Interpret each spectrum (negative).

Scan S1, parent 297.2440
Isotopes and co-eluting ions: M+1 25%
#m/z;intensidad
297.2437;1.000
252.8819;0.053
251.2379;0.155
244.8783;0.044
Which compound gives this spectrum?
Ion formula C18H33O3-; adduct and structure open. Likely class: Fatty Acyls. RT = 161 s Energy setting: 25.
Peaks:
- 297.2437 C18H33O3- (precursor)
- 251.2379 C17H31O-

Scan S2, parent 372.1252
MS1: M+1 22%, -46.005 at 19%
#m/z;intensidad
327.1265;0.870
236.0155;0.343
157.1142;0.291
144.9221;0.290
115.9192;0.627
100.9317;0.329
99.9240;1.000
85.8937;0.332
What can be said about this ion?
Unassigned. RT = 158 s Energy setting: 25.

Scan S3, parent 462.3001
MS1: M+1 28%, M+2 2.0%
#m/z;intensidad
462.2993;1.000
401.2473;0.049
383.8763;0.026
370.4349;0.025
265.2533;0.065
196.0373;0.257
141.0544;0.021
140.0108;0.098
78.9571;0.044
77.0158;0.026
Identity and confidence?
Ion formula C23H45NO6P-; adduct and structure open. RT = 132 s Energy setting: 25.
Peaks:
- 462.2993 C23H45NO6P- (precursor)
- 265.2533 C18H33O-
- 196.0373 C5H11NO5P-
- 140.0108 C2H7NO4P-

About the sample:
MS platform: Thermo Q Exactive Orbitrap
Preparation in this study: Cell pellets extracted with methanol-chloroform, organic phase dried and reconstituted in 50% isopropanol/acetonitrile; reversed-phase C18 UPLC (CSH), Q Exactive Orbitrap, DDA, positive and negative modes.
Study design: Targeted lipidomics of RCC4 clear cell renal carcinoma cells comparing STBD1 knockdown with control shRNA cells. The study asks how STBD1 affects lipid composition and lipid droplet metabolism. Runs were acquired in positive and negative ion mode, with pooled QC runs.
This injection: run type: pooled QC; method: negative ion mode; chromatography: Reversed phase; ACQUITY UPLC CSH C18 (150 x 2.1mm,1.7um); material: Renal cancer cells (RCC4)
Study: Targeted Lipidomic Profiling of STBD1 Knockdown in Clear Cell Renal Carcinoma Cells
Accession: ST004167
